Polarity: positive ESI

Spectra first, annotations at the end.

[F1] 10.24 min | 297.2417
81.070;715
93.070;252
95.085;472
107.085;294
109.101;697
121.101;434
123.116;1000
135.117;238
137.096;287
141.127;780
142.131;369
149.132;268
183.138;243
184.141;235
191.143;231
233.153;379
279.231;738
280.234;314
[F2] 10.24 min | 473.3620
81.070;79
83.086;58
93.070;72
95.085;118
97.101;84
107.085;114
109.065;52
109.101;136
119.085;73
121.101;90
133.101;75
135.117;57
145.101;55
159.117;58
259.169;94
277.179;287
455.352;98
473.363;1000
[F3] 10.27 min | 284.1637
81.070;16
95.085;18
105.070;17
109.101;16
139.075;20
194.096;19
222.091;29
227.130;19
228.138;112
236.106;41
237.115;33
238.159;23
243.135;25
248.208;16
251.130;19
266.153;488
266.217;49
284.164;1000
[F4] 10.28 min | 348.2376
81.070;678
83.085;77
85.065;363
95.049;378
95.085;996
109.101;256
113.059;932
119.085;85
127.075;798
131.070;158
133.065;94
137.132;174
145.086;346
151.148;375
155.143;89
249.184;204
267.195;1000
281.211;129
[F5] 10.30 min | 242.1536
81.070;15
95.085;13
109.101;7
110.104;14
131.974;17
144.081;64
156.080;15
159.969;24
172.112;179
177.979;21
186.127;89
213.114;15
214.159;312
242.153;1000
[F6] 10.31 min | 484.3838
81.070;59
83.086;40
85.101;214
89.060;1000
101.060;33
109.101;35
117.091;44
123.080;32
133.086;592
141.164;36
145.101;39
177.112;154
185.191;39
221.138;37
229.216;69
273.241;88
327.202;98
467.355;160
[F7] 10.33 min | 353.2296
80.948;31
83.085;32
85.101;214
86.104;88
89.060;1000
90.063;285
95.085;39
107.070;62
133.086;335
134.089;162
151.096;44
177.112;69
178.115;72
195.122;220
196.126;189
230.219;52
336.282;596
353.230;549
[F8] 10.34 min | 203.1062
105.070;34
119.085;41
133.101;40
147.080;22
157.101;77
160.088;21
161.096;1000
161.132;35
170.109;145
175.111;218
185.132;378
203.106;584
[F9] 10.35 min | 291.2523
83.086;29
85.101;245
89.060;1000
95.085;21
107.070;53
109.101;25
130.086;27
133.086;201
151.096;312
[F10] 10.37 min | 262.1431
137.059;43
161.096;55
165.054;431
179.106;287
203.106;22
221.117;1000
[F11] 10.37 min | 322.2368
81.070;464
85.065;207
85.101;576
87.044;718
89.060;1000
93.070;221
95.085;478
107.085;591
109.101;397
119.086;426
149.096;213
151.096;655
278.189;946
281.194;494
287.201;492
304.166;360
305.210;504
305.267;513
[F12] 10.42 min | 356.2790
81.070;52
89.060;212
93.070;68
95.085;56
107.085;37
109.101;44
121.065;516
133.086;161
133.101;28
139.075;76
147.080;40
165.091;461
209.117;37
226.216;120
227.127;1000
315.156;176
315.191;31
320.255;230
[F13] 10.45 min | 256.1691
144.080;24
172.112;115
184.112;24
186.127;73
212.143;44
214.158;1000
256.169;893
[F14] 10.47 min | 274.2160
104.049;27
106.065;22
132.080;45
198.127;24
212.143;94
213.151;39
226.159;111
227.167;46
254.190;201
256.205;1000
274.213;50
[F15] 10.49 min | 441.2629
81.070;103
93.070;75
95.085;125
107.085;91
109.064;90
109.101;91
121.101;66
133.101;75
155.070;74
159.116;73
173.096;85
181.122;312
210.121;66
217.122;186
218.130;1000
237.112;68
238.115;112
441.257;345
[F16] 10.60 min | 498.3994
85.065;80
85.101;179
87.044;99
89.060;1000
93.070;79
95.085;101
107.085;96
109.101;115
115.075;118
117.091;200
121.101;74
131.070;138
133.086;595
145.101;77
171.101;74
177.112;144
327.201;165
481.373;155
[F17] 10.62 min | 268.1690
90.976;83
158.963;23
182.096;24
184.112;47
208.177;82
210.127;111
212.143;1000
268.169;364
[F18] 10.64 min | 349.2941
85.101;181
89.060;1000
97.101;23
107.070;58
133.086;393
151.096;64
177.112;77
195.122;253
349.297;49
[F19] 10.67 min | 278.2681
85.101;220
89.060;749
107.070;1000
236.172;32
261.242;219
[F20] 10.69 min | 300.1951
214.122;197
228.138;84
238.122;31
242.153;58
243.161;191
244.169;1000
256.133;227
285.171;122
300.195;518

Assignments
F1 (297.2417): Ion formula C18H33O3+; adduct and structure open. Confidence 1.00.
Annotated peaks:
81.070 = C6H9+
93.070 = C7H9+
95.085 = C7H11+
107.085 = C8H11+ (C10H22O3 lost)
109.101 = C8H13+ (C10H20O3 lost)
121.101 = C9H13+ (C9H20O3 lost)
123.116 = C9H15+ (C9H18O3 lost)
135.117 = C10H15+ (C8H18O3 lost)
137.096 = C9H13O+ (C9H20O2 lost)
141.127 = C9H17O+ (C9H16O2 lost)
149.132 = C11H17+ (C7H16O3 lost)
183.138 = C11H19O2+ (C7H14O lost)
279.231 = C18H31O2+ (H2O lost)
F2 (473.3620): Ion formula C30H49O4+; adduct and structure open.
Annotated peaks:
81.070 = C6H9+
83.086 = C6H11+
93.070 = C7H9+
95.085 = C7H11+
97.101 = C7H13+
107.085 = C8H11+
109.065 = C7H9O+
109.101 = C8H13+
119.085 = C9H11+
121.101 = C9H13+
133.101 = C10H13+
135.117 = C10H15+
145.101 = C11H13+
159.117 = C12H15+
259.169 = C17H23O2+
277.179 = C17H25O3+ (C13H24O lost)
455.352 = C30H47O3+ (H2O lost)
473.363 = precursor
F3 (284.1637): Likely formula C18H21NO2 ([M+H]+, ion C18H22NO2+). Confidence 0.90.
Annotated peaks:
139.075 = C8H11O2+ (C10H11N lost)
222.091 = C15H12NO+ (C3H10O lost)
228.138 = C15H18NO+ (C3H4O lost)
236.106 = C16H14NO+ (C2H8O lost)
238.159 = C17H20N+ (CH2O2 lost)
266.153 = C18H20NO+ (H2O lost)
284.164 = precursor
F4 (348.2376): Ion formula C17H34NO6+; adduct and structure open.
Annotated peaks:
81.070 = C6H9+
83.085 = C6H11+
85.065 = C5H9O+
95.049 = C6H7O+
95.085 = C7H11+
109.101 = C8H13+
113.059 = C6H9O2+
119.085 = C9H11+
127.075 = C7H11O2+
131.070 = C6H11O3+
133.065 = C9H9O+
137.132 = C10H17+
145.086 = C7H13O3+
151.148 = C11H19+ (C6H15NO6 lost)
155.143 = C10H19O+ (C7H15NO5 lost)
249.184 = C16H25O2+ (CH9NO4 lost)
267.195 = C16H27O3+ (CH7NO3 lost)
F5 (242.1536): Ion formula C16H20NO+; adduct and structure open.
Annotated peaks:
81.070 = C6H9+ (C10H11NO lost)
95.085 = C7H11+ (C9H9NO lost)
144.081 = C10H10N+ (C6H10O lost)
156.080 = C11H10N+ (C5H10O lost)
172.112 = C12H14N+ (C4H6O lost)
186.127 = C13H16N+ (C3H4O lost)
214.159 = C15H20N+ (CO lost)
242.153 = precursor
F6 (484.3838): Likely formula C24H50O8 ([M+NH4]+, ion C24H54NO8+). Class: Organooxygen compounds.
Candidates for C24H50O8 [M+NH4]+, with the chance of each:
CCCCCCCCCCOCCOCCOCCOCCOCCOCCOCCO: 50%
none of these: 50%
Annotated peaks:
81.070 = C6H9+
85.101 = C6H13+
89.060 = C4H9O2+
117.091 = C6H13O2+
133.086 = C6H13O3+
177.112 = C8H17O4+
229.216 = C14H29O2+
327.202 = C14H31O8+ (C10H23N lost)
F7 (353.2296): Likely formula C18H34O5 ([M+Na]+, ion C18H34NaO5+). This ion alone may not settle the call. Confidence 0.92.
Annotated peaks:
85.101 = C6H13+
107.070 = C4H11O3+
151.096 = C6H15O4+
195.122 = C8H19O5+ (C10H15Na lost)
353.230 = precursor
F8 (203.1062): Ion formula C13H15O2+; adduct and structure open. Confidence 1.00.
Annotated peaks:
119.085 = C9H11+ (C4H4O2 lost)
157.101 = C12H13+ (CH2O2 lost)
161.096 = C11H13O+ (C2H2O lost)
175.111 = C12H15O+ (CO lost)
203.106 = precursor
F9 (291.2523): Likely formula C16H34O4 ([M+H]+, ion C16H35O4+).
Candidates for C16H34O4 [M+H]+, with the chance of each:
2-[2-(2-decoxyethoxy)ethoxy]ethanol, CCCCCCCCCCOCCOCCOCCO: 30%
2-[2-[2-(8-methylnonoxy)ethoxy]ethoxy]ethanol, CC(C)CCCCCCCOCCOCCOCCO: 16%
2-[2-[2-(7-methylnonoxy)ethoxy]ethoxy]ethanol, CCC(C)CCCCCCOCCOCCOCCO: 6%
2-[2-[2-(3-methylnonoxy)ethoxy]ethoxy]ethanol, CCCCCCC(C)CCOCCOCCOCCO: 6%
none of these: 42%
Annotated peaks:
85.101 = C6H13+
107.070 = C4H11O3+ (C12H24O lost)
151.096 = C6H15O4+ (C10H20 lost)
F10 (262.1431): Ion formula C15H20NO3+; adduct and structure open.
Annotated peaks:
137.059 = C8H9O2+ (C7H11NO lost)
161.096 = C11H13O+ (C4H7NO2 lost)
165.054 = C9H9O3+ (C6H11N lost)
179.106 = C11H15O2+ (C4H5NO lost)
221.117 = C13H17O3+ (C2H3N lost)
F11 (322.2368): Likely formula C19H28O3 ([M+NH4]+, ion C19H32NO3+).
Annotated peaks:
81.070 = C6H9+
85.065 = C5H9O+
85.101 = C6H13+
87.044 = C4H7O2+
93.070 = C7H9+
95.085 = C7H11+
107.085 = C8H11+
109.101 = C8H13+
119.086 = C9H11+
149.096 = C10H13O+ (C9H19NO2 lost)
287.201 = C19H27O2+ (H2O + NH3 lost)
305.210 = C19H29O3+ (NH3 lost)
F12 (356.2790): Likely formula C20H34O4 ([M+NH4]+, ion C20H38NO4+).
Candidates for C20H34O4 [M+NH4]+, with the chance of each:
CC(C)(C)CC(C)(C)c1ccc(OCCOCCOCCO)cc1: 49%
none of these: 51%
Annotated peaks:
81.070 = C6H9+
93.070 = C7H9+
95.085 = C7H11+
109.101 = C8H13+
121.065 = C8H9O+
139.075 = C8H11O2+
147.080 = C10H11O+
165.091 = C10H13O2+ (C10H25NO2 lost)
226.216 = C14H28NO+ (C6H10O3 lost)
227.127 = C12H19O4+ (C8H19N lost)
F13 (256.1691): Ion formula C17H22NO+; adduct and structure open.
Annotated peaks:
172.112 = C12H14N+ (C5H8O lost)
186.127 = C13H16N+ (C4H6O lost)
212.143 = C15H18N+ (C2H4O lost)
214.158 = C15H20N+ (C2H2O lost)
256.169 = precursor
F14 (274.2160): Ion formula probably C18H28NO+.
Annotated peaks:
132.080 = C9H10N+ (C9H18O lost)
212.143 = C15H18N+ (C3H10O lost)
226.159 = C16H20N+ (C2H8O lost)
256.205 = C18H26N+ (H2O lost)
F15 (441.2629): Ion formula C27H37O5+; adduct and structure open.
Annotated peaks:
81.070 = C6H9+
93.070 = C7H9+
95.085 = C7H11+
107.085 = C8H11+
109.064 = C7H9O+
109.101 = C8H13+
121.101 = C9H13+
133.101 = C10H13+
155.070 = C8H11O3+
159.116 = C12H15+
173.096 = C12H13O+
181.122 = C11H17O2+
217.122 = C14H17O2+
218.130 = C14H18O2+•
237.112 = C13H17O4+
F16 (498.3994): Likely formula C25H52O8 ([M+NH4]+, ion C25H56NO8+). Confidence 0.95.
Candidates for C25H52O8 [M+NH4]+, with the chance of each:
CCCCCCCCCCCOCCOCCOCCOCCOCCOCCOCCO: 37%
none of these: 63%
Annotated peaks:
85.065 = C5H9O+
85.101 = C6H13+
87.044 = C4H7O2+
89.060 = C4H9O2+
93.070 = C7H9+
95.085 = C7H11+
107.085 = C8H11+
109.101 = C8H13+
115.075 = C6H11O2+
117.091 = C6H13O2+
121.101 = C9H13+
131.070 = C6H11O3+
133.086 = C6H13O3+
145.101 = C11H13+
171.101 = C9H15O3+
177.112 = C8H17O4+
327.201 = C14H31O8+ (C11H25N lost)
481.373 = C25H53O8+ (NH3 lost)
F17 (268.1690): Ion formula C18H22NO+; adduct and structure open. Confidence 1.00.
Annotated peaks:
184.112 = C13H14N+ (C5H8O lost)
210.127 = C15H16N+ (C3H6O lost)
212.143 = C15H18N+ (C3H4O lost)
268.169 = precursor
F18 (349.2941): Ion formula C19H41O5+; adduct and structure open.
Annotated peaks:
85.101 = C6H13+
107.070 = C4H11O3+
151.096 = C6H15O4+ (C13H26O lost)
195.122 = C8H19O5+ (C11H22 lost)
349.297 = precursor
F19 (278.2681): Likely formula C15H32O3 ([M+NH4]+, ion C15H36NO3+).
Candidates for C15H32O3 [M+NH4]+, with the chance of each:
2-(2-undecoxyethoxy)ethanol, CCCCCCCCCCCOCCOCCO: 40%
2-[2-(9-methyldecoxy)ethoxy]ethanol, CC(C)CCCCCCCCOCCOCCO: 5%
none of these: 55%
Annotated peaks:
85.101 = C6H13+ (C9H23NO3 lost)
107.070 = C4H11O3+ (C11H25N lost)
261.242 = C15H33O3+ (NH3 lost)
F20 (300.1951): Likely formula C19H25NO2 ([M+H]+, ion C19H26NO2+).
Annotated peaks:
214.122 = C14H16NO+ (C5H10O lost)
228.138 = C15H18NO+ (C4H8O lost)
242.153 = C16H20NO+ (C3H6O lost)
243.161 = C16H21NO+•
244.169 = C16H22NO+ (C3H4O lost)
256.133 = C16H18NO2+ (C3H8 lost)
285.171 = C18H23NO2+•
300.195 = precursor
